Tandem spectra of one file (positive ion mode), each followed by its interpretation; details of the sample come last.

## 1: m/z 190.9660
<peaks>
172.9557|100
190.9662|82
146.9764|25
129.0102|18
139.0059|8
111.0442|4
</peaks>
C7H5Cl2O2+; most likely C7H4Cl2O2 as [M+H]+. No structure assigned. Likely class: Benzene and substituted derivatives. Estimated probability 1.00. It comes off at 0.2 min.
Chance of each structure for C7H4Cl2O2 [M+H]+: 0.30 2,4-Dichlorobenzoic acid, O=C(O)c1ccc(Cl)cc1Cl; 0.10 2,6-dichlorobenzoic acid, O=C(O)c1c(Cl)cccc1Cl; 0.09 2,5-dichlorobenzoic acid, O=C(O)c1cc(Cl)ccc1Cl; 0.05 3,4-dichlorobenzoic acid, O=C(O)c1ccc(Cl)c(Cl)c1; 0.05 2,3-dichlorobenzoic acid, O=C(O)c1cccc(Cl)c1Cl; 0.41 none of these
Assigned peaks: 190.9662: C7H5Cl2O2+ precursor; 172.9557: C7H3Cl2O+ (H2O lost); 146.9764: C6H5Cl2+ (CO2 lost)

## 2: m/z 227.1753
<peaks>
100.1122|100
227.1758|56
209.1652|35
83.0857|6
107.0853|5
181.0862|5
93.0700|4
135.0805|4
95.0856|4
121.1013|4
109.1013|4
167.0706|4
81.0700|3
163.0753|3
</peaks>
The ion is C12H23N2O2+. Estimated probability 1.00. It comes off at 0.3 min.
Assigned peaks: 227.1758: C12H23N2O2+ precursor; 209.1652: C12H21N2O+ (H2O lost); 135.0805: C9H11O+ (C3H12N2O lost); 107.0853: C8H11+ (C4H12N2O2 lost); 100.1122: C6H14N+ (C6H9NO2 lost); 95.0856: C7H11+ (C5H12N2O2 lost); 93.0700: C7H9+ (C5H14N2O2 lost); 83.0857: C6H11+ (C6H12N2O2 lost)

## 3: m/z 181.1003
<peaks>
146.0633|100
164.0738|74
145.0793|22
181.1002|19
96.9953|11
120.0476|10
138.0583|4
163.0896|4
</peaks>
C6H17N2O2S+; most likely C6H16N2O2S as [M+H]+. No structure assigned. Estimated probability 0.77. It comes off at 0.5 min.
Assigned peaks: 181.1002: C6H17N2O2S+ precursor; 164.0738: C6H14NO2S+ (NH3 lost); 163.0896: C6H15N2OS+ (H2O lost); 146.0633: C6H12NOS+ (H2O + NH3 lost); 145.0793: C6H13N2S+ (2 H2O lost); 138.0583: C4H12NO2S+ (C2H5N lost); 120.0476: C4H10NOS+ (C2H7NO lost)

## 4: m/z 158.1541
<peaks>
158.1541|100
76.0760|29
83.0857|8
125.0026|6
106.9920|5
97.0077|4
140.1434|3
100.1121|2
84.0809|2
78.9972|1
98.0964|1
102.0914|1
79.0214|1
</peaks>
The ion is C9H20NO+. Estimated probability 1.00. It comes off at 0.7 min.
Assigned peaks: 158.1541: C9H20NO+ precursor; 140.1434: C9H18N+ (H2O lost); 100.1121: C6H14N+ (C3H6O lost); 98.0964: C6H12N+ (C3H8O lost); 84.0809: C5H10N+ (C4H10O lost); 83.0857: C6H11+ (C3H9NO lost); 76.0760: C3H10NO+ (C6H10 lost)

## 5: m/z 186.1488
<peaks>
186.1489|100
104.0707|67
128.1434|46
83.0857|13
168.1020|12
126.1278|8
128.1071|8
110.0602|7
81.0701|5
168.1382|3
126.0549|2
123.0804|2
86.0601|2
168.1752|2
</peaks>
C10H20NO2+; most likely C10H19NO2 as [M+H]+. No structure assigned. Estimated probability 0.89. It comes off at 0.7 min.
Assigned peaks: 186.1489: C10H20NO2+ precursor; 168.1382: C10H18NO+ (H2O lost); 128.1434: C8H18N+ (C2H2O2 lost); 128.1071: C7H14NO+ (C3H6O lost); 126.1278: C8H16N+ (C2H4O2 lost); 104.0707: C4H10NO2+ (C6H10 lost); 83.0857: C6H11+ (C4H9NO2 lost); 81.0701: C6H9+ (C4H11NO2 lost)

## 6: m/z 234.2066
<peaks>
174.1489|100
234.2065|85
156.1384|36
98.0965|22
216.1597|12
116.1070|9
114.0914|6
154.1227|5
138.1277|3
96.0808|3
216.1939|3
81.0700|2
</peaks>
C12H28NO3+; most likely C12H27NO3 as [M+H]+. No structure assigned. Likely class: Organooxygen compounds. Estimated probability 0.97. It comes off at 0.7 min.
Assigned peaks: 234.2065: C12H28NO3+ precursor; 174.1489: C9H20NO2+ (C3H8O lost); 156.1384: C9H18NO+ (C3H10O2 lost); 154.1227: C9H16NO+ (C3H12O2 lost); 116.1070: C6H14NO+ (C6H14O2 lost); 114.0914: C6H12NO+ (C6H16O2 lost); 98.0965: C6H12N+ (C6H16O3 lost)

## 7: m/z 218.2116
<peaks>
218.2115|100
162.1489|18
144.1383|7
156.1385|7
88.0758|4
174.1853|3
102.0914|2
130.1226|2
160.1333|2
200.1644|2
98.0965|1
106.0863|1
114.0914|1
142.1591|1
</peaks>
The ion is C12H28NO2+. Estimated probability 0.96. It comes off at 0.7 min.
Chance of each structure for C12H28NO2 [M]+: 0.30 dibutyl-bis(2-hydroxyethyl)azanium, CCCC[N+](CCO)(CCO)CCCC; 0.70 none of these
Assigned peaks: 218.2115: C12H28NO2+ precursor; 174.1853: C10H24NO+ (C2H4O lost); 162.1489: C8H20NO2+ (C4H8 lost); 160.1333: C8H18NO2+ (C4H10 lost); 156.1385: C9H18NO+ (C3H10O lost); 144.1383: C8H18NO+ (C4H10O lost); 142.1591: C9H20N+ (C3H8O2 lost); 130.1226: C7H16NO+ (C5H12O lost); 114.0914: C6H12NO+ (C6H16O lost); 106.0863: C4H12NO2+ (C8H16 lost); 102.0914: C5H12NO+ (C7H16O lost); 98.0965: C6H12N+ (C6H16O2 lost); 88.0758: C4H10NO+ (C8H18O lost)

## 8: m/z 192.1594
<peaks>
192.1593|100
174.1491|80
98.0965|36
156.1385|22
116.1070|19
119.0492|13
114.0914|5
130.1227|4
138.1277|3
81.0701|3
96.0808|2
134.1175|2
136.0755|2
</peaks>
[M+H]+, C9H21NO3, CC(O)CN(CC(C)O)CC(C)O, Triisopropanolamine [level 2]. It comes off at 0.7 min.
Assigned peaks: 192.1593: C9H22NO3+ precursor; 174.1491: C9H20NO2+ (H2O lost); 156.1385: C9H18NO+ (2 H2O lost); 138.1277: C9H16N+ (3 H2O lost); 116.1070: C6H14NO+ (C3H8O2 lost); 114.0914: C6H12NO+ (C3H10O2 lost); 98.0965: C6H12N+ (C3H10O3 lost); 96.0808: C6H10N+ (C3H12O3 lost); 81.0701: C6H9+ (C3H13NO3 lost)

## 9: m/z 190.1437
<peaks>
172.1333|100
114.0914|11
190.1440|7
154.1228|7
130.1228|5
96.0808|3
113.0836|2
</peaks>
C9H20NO3+; most likely C9H19NO3 as [M+H]+. No structure assigned. Estimated probability 0.99. It comes off at 0.8 min.
Assigned peaks: 190.1440: C9H20NO3+ precursor; 172.1333: C9H18NO2+ (H2O lost); 154.1228: C9H16NO+ (2 H2O lost); 130.1228: C7H16NO+ (C2H4O2 lost); 114.0914: C6H12NO+ (C3H8O2 lost)

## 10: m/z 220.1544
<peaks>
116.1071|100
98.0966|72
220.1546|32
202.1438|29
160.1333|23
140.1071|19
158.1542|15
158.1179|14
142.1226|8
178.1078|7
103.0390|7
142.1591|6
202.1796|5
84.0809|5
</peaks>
C10H22NO4+; most likely C10H21NO4 as [M+H]+. No structure assigned. Estimated probability 0.92. It comes off at 0.8 min.
Assigned peaks: 220.1546: C10H22NO4+ precursor; 202.1438: C10H20NO3+ (H2O lost); 178.1078: C7H16NO4+ (C3H6 lost); 160.1333: C8H18NO2+ (C2H4O2 lost); 158.1542: C9H20NO+ (CH2O3 lost); 158.1179: C8H16NO2+ (C2H6O2 lost); 142.1591: C9H20N+ (CH2O4 lost); 142.1226: C8H16NO+ (C2H6O3 lost); 140.1071: C8H14NO+ (C2H8O3 lost); 116.1071: C6H14NO+ (C4H8O3 lost); 103.0390: C4H7O3+ (C6H15NO lost); 98.0966: C6H12N+ (C4H10O4 lost); 84.0809: C5H10N+ (C5H12O4 lost)

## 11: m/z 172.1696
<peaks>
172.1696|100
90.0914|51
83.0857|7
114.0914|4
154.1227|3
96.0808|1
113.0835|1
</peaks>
C10H22NO+; most likely C10H21NO as [M+H]+. No structure assigned. Estimated probability 0.98. It comes off at 0.9 min.
Assigned peaks: 172.1696: C10H22NO+ precursor; 114.0914: C6H12NO+ (C4H10 lost); 90.0914: C4H12NO+ (C6H10 lost); 83.0857: C6H11+ (C4H11NO lost)

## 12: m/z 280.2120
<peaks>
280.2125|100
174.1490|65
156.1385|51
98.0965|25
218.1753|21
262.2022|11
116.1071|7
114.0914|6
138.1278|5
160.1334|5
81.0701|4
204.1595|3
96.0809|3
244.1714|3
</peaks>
The ion is C13H30NO5+. Estimated probability 0.99. It comes off at 0.9 min.
Assigned peaks: 280.2125: C13H30NO5+ precursor; 262.2022: C13H28NO4+ (H2O lost); 218.1753: C11H24NO3+ (C2H6O2 lost); 204.1595: C10H22NO3+ (C3H8O2 lost); 174.1490: C9H20NO2+ (C4H10O3 lost); 160.1334: C8H18NO2+ (C5H12O3 lost); 138.1278: C9H16N+ (C4H14O5 lost); 116.1071: C6H14NO+ (C7H16O4 lost); 114.0914: C6H12NO+ (C7H18O4 lost); 98.0965: C6H12N+ (C7H18O5 lost); 96.0809: C6H10N+ (C7H20O5 lost); 81.0701: C6H9+ (C7H21NO5 lost)

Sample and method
Source given for the study: environmental samples
Instrument: Q Exactive
Study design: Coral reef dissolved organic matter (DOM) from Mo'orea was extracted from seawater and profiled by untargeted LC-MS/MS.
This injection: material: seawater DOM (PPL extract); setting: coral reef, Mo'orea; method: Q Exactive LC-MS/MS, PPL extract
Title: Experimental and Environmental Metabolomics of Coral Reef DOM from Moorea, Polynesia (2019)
